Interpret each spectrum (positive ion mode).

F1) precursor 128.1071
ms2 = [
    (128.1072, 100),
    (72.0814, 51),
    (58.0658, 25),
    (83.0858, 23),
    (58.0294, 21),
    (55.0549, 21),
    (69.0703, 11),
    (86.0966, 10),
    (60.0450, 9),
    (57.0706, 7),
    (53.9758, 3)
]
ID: The ion is C7H14NO+. Estimated probability 0.97. Elutes at 8.9 min.
Peaks: 55.0549 = C4H7+; 57.0706 = C4H9+; 58.0294 = C2H4NO+; 58.0658 = C3H8N+; 60.0450 = C2H6NO+; 69.0703 = C5H9+; 72.0814 = C4H10N+; 83.0858 = C6H11+; 86.0966 = C5H12N+; 128.1072 = C7H14NO+ (precursor)

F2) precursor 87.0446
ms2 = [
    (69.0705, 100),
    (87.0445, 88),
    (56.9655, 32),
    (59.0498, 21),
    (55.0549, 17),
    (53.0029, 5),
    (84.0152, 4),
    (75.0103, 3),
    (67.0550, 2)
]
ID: Not annotated. Elutes at 9.0 min.

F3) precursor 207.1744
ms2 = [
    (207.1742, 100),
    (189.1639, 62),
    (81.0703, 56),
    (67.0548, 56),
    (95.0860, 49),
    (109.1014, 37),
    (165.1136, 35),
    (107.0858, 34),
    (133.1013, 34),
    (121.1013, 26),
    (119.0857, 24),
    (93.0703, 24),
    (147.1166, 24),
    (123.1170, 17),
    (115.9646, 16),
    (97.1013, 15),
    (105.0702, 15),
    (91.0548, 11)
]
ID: The ion is C14H23O+. Estimated probability 1.00. Elutes at 9.0 min.
Peaks: 67.0548 = C5H7+; 81.0703 = C6H9+; 91.0548 = C7H7+; 93.0703 = C7H9+; 95.0860 = C7H11+; 97.1013 = C7H13+; 105.0702 = C8H9+; 107.0858 = C8H11+; 109.1014 = C8H13+; 119.0857 = C9H11+; 121.1013 = C9H13+; 123.1170 = C9H15+; 133.1013 = C10H13+; 147.1166 = C11H15+; 189.1639 = C14H21+; 207.1742 = C14H23O+ (precursor)

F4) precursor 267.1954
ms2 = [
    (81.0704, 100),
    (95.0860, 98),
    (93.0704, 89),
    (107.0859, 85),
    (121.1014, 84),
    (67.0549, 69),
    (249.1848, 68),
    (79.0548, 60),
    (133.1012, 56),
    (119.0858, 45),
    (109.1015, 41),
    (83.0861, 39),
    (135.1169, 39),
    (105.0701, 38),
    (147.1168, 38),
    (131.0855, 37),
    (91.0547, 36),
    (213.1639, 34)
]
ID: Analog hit: FA 18:2;O3 | [M+H-H2O]+ | delta -44.0262 | -C2H4O. That gives C16H27O3+. The link is tentative. Elutes at 8.9 min.
Peaks: 67.0549 = C5H7+; 79.0548 = C6H7+; 81.0704 = C6H9+; 83.0861 = C6H11+; 91.0547 = C7H7+; 93.0704 = C7H9+; 95.0860 = C7H11+; 105.0701 = C8H9+; 107.0859 = C8H11+; 109.1015 = C8H13+; 119.0858 = C9H11+; 121.1014 = C9H13+; 131.0855 = C10H11+; 133.1012 = C10H13+; 135.1169 = C10H15+; 147.1168 = C11H15+; 213.1639 = C16H21+; 249.1848 = C16H25O2+

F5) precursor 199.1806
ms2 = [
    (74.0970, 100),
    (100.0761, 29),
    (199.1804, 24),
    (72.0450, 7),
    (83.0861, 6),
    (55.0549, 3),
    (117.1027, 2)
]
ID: C11H23N2O+; most likely C11H22N2O as [M+H]+. No structure assigned. Class: Organic carbonic acids and derivatives. Estimated probability 0.96. Elutes at 8.9 min.
Peaks: 72.0450 = C3H6NO+; 74.0970 = C4H12N+; 83.0861 = C6H11+; 100.0761 = C5H10NO+; 199.1804 = C11H23N2O+ (precursor)
Possible structures for C11H22N2O [M+H]+ (probability): 3-cyclohexyl-1,1-diethylurea, CCN(CC)C(=O)NC1CCCCC1 0.20; none of these 0.80

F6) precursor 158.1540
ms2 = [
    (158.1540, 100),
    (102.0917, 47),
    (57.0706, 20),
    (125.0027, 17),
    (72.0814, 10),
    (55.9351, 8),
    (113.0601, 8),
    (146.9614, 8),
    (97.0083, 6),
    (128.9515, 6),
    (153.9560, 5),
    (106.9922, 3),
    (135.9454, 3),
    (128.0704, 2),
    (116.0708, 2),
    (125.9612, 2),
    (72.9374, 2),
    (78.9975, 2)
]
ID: The ion is C9H20NO+. Estimated probability 1.00. Elutes at 8.9 min.
Peaks: 57.0706 = C4H9+; 72.0814 = C4H10N+; 102.0917 = C5H12NO+; 158.1540 = C9H20NO+ (precursor)

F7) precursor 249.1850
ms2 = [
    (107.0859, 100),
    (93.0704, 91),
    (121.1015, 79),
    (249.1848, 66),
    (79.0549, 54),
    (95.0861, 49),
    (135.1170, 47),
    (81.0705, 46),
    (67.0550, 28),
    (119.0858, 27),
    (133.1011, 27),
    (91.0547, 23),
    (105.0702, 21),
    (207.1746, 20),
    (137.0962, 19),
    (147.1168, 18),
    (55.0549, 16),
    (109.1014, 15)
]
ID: The ion is C16H25O2+. Estimated probability 1.00. Elutes at 8.9 min.
Peaks: 55.0549 = C4H7+; 67.0550 = C5H7+; 79.0549 = C6H7+; 81.0705 = C6H9+; 91.0547 = C7H7+; 93.0704 = C7H9+; 95.0861 = C7H11+; 105.0702 = C8H9+; 107.0859 = C8H11+; 109.1014 = C8H13+; 119.0858 = C9H11+; 121.1015 = C9H13+; 133.1011 = C10H13+; 135.1170 = C10H15+; 137.0962 = C9H13O+; 147.1168 = C11H15+; 207.1746 = C14H23O+; 249.1848 = C16H25O2+ (precursor)

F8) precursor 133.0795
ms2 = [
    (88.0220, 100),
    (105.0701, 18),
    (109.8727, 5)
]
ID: C5H13N2S+; most likely C5H12N2S as [M+H]+. No structure assigned. Estimated probability 0.97. Elutes at 8.9 min.
Peaks: 88.0220 = C3H6NS+
Possible structures for C5H12N2S [M+H]+ (probability): Tetramethylthiourea, CN(C)C(=S)N(C)C 0.07; N,N'-Diethylthiourea, CCNC(=S)NCC 0.07; none of these 0.86

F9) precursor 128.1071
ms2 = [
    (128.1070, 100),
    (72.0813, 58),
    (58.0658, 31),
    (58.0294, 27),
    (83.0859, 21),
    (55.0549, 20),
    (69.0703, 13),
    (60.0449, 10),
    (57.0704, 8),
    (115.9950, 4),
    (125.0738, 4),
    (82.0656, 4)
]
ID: The ion is C7H14NO+. Estimated probability 0.97. Elutes at 9.0 min.
Peaks: 55.0549 = C4H7+; 57.0704 = C4H9+; 58.0294 = C2H4NO+; 58.0658 = C3H8N+; 60.0449 = C2H6NO+; 69.0703 = C5H9+; 72.0813 = C4H10N+; 82.0656 = C5H8N+; 83.0859 = C6H11+; 128.1070 = C7H14NO+ (precursor)

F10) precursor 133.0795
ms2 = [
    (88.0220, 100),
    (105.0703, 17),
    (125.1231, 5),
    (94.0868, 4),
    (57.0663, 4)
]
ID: C5H13N2S+; most likely C5H12N2S as [M+H]+. No structure assigned. Estimated probability 0.98. Elutes at 9.0 min.
Peaks: 88.0220 = C3H6NS+
Possible structures for C5H12N2S [M+H]+ (probability): Tetramethylthiourea, CN(C)C(=S)N(C)C 0.41; N,N'-Diethylthiourea, CCNC(=S)NCC 0.22; 1,2,8-thiadiazocane, C1CCNSNCC1 0.06; none of these 0.31

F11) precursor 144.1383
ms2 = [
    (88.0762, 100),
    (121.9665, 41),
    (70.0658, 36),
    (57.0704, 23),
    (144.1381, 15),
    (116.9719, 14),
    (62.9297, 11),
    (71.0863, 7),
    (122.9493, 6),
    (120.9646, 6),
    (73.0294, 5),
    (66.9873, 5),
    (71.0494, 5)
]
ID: C8H18NO+; most likely C8H17NO as [M+H]+. No structure assigned. Estimated probability 0.93. Elutes at 8.9 min.
Peaks: 57.0704 = C4H9+; 70.0658 = C4H8N+; 71.0494 = C4H7O+; 71.0863 = C5H11+; 88.0762 = C4H10NO+; 144.1381 = C8H18NO+ (precursor)

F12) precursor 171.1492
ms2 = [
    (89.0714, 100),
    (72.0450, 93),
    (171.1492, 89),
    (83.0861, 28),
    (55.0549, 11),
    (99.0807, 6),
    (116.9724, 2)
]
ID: C9H19N2O+; most likely C9H18N2O as [M+H]+. No structure assigned. Estimated probability 0.90. Elutes at 8.9 min.
Peaks: 55.0549 = C4H7+; 72.0450 = C3H6NO+; 83.0861 = C6H11+; 89.0714 = C3H9N2O+; 99.0807 = C6H11O+; 171.1492 = C9H19N2O+ (precursor)
Possible structures for C9H18N2O [M+H]+ (probability): 3-Cyclohexyl-1,1-dimethylurea, CN(C)C(=O)NC1CCCCC1 0.28; none of these 0.72

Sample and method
Species: Synechococcus elongatus
Instrument: Q Exactive HF
Preparation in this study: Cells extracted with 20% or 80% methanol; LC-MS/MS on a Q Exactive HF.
Genotype: cutA deletion
Extract: 20% methanol
Strain: PCC 7942
Data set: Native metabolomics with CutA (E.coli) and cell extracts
Keywords: Native metabolomics, CutA
